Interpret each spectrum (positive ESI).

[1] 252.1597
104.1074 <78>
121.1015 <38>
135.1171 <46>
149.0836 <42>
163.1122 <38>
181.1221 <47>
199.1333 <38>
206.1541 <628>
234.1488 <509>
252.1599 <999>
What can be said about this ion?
Ion C14H22NO3+, likely [M+H]+ of C14H21NO3; structure open. (p = 0.90). RT 4.7 min.
Peak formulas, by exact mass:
  252.1599: C14H22NO3+ (precursor)
  234.1488: C14H20NO2+ (loss of H2O)
  206.1541: C13H20NO+ (loss of CH2O2)
  199.1333: C11H19O3+ (loss of C3H3N)
  181.1221: C11H17O2+ (loss of C3H5NO)
  163.1122: C11H15O+ (loss of C3H7NO2)
  135.1171: C10H15+ (loss of C4H7NO3)
  121.1015: C9H13+ (loss of C5H9NO3)
  104.1074: C5H14NO+ (loss of C9H8O2)
Candidates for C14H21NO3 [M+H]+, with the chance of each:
  CC(C)CC(NCCc1ccc(O)cc1)C(=O)O, p=0.10
  8-(5-hydroxy-6-methyl-2-pyridinyl)octanoic acid, Cc1nc(CCCCCCCC(=O)O)ccc1O, p=0.06
  2-[(2-hydroxy-2-phenylethyl)amino]-4-methylpentanoic acid, CC(C)CC(NCC(O)c1ccccc1)C(=O)O, p=0.05
  something else, p=0.79

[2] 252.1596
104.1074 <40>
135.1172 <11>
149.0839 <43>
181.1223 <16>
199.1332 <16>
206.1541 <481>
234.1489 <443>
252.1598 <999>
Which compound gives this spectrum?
Ion C14H22NO3+, likely [M+H]+ of C14H21NO3; structure open. (p = 0.92). RT 4.8 min.
Peak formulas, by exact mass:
  252.1598: C14H22NO3+ (precursor)
  234.1489: C14H20NO2+ (loss of H2O)
  206.1541: C13H20NO+ (loss of CH2O2)
  104.1074: C5H14NO+ (loss of C9H8O2)
Candidates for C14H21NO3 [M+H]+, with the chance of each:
  CC(C)CC(NCCc1ccc(O)cc1)C(=O)O, p=0.10
  8-(5-hydroxy-6-methyl-2-pyridinyl)octanoic acid, Cc1nc(CCCCCCCC(=O)O)ccc1O, p=0.06
  2-[(2-hydroxy-2-phenylethyl)amino]-4-methylpentanoic acid, CC(C)CC(NCC(O)c1ccccc1)C(=O)O, p=0.05
  something else, p=0.79

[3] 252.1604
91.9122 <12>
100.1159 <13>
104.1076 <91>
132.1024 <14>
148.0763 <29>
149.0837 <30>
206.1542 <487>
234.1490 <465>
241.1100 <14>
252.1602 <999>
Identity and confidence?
Ion C14H22NO3+, likely [M+H]+ of C14H21NO3; structure open. (p = 0.92). RT 4.6 min.
Peak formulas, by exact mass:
  252.1602: C14H22NO3+ (precursor)
  234.1490: C14H20NO2+ (loss of H2O)
  206.1542: C13H20NO+ (loss of CH2O2)
  148.0763: C9H10NO+ (loss of C5H12O2)
  104.1076: C5H14NO+ (loss of C9H8O2)
Candidates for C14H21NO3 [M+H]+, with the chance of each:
  CC(C)CC(NCCc1ccc(O)cc1)C(=O)O, p=0.10
  8-(5-hydroxy-6-methyl-2-pyridinyl)octanoic acid, Cc1nc(CCCCCCCC(=O)O)ccc1O, p=0.06
  2-[(2-hydroxy-2-phenylethyl)amino]-4-methylpentanoic acid, CC(C)CC(NCC(O)c1ccccc1)C(=O)O, p=0.05
  something else, p=0.79

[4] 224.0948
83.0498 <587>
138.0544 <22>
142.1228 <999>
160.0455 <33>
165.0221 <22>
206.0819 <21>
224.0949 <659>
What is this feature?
Ion C8H18NO4S+; neutral C8H17NO4S, RDBE 1; structure open. RT 1.1 min.
Peak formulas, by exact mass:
  224.0949: C8H18NO4S+ (precursor)
  142.1228: C8H16NO+ (loss of H2O3S)
  83.0498: C5H7O+ (loss of C3H11NO3S)

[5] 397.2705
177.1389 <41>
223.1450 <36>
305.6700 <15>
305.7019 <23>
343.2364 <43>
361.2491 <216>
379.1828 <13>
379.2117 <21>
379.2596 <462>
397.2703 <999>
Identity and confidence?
Ion formula C21H37N2O5+; adduct and structure open. (p = 0.93). RT 5.2 min.
Peak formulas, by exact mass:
  397.2703: C21H37N2O5+ (precursor)
  379.2596: C21H35N2O4+ (loss of H2O)
  361.2491: C21H33N2O3+ (loss of 2 H2O)
  223.1450: C12H19N2O2+ (loss of C9H18O3)
  177.1389: C11H17N2+

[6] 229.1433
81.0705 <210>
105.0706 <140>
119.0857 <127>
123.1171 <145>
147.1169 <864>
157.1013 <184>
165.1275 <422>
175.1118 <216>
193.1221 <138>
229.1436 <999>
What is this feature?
Tentative: FA 12:2;O2 (C12H20O4, [M+H]+). RT 5.5 min.
Peak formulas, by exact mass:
  229.1436: C12H21O4+ (precursor)
  193.1221: C12H17O2+ (loss of 2 H2O)
  175.1118: C12H15O+ (loss of 3 H2O)
  165.1275: C11H17O+ (loss of CH2O2 + H2O)
  157.1013: C12H13+ (loss of H8O4)
  147.1169: C11H15+ (loss of CH6O4)
  123.1171: C9H15+ (loss of C3H6O4)
  119.0857: C9H11+ (loss of C3H10O4)
  105.0706: C8H9+ (loss of C4H12O4)
  81.0705: C6H9+ (loss of C6H12O4)

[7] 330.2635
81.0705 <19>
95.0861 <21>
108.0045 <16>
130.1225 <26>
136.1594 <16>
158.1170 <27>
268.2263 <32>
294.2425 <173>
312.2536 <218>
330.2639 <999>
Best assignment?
Ion C18H36NO4+, likely [M+H]+ of C18H35NO4; structure open. (p = 0.81). RT 4.9 min.
Peak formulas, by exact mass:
  330.2639: C18H36NO4+ (precursor)
  312.2536: C18H34NO3+ (loss of H2O)
  294.2425: C18H32NO2+ (loss of 2 H2O)
  268.2263: C16H30NO2+ (loss of C2H6O2)
  158.1170: C8H16NO2+ (loss of C10H20O2)
  130.1225: C7H16NO+
  95.0861: C7H11+
  81.0705: C6H9+

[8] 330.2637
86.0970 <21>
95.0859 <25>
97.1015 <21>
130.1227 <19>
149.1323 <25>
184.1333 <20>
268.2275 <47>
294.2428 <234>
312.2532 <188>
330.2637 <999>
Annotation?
Ion C18H36NO4+, likely [M+H]+ of C18H35NO4; structure open. (p = 0.83). RT 4.7 min.
Peak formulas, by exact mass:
  330.2637: C18H36NO4+ (precursor)
  312.2532: C18H34NO3+ (loss of H2O)
  294.2428: C18H32NO2+ (loss of 2 H2O)
  268.2275: C16H30NO2+ (loss of C2H6O2)
  184.1333: C10H18NO2+ (loss of C8H18O2)
  149.1323: C11H17+ (loss of C7H19NO4)
  130.1227: C7H16NO+
  97.1015: C7H13+
  95.0859: C7H11+
  86.0970: C5H12N+

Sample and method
Organism: Mus musculus
Acquired on: Q Exactive
Time: day 61
Treatment: iron-enriched diet (0.6% Fe)
Material: feces
Extract: methanol-water (4:1)
Method: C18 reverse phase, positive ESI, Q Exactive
Health: healthy
Project: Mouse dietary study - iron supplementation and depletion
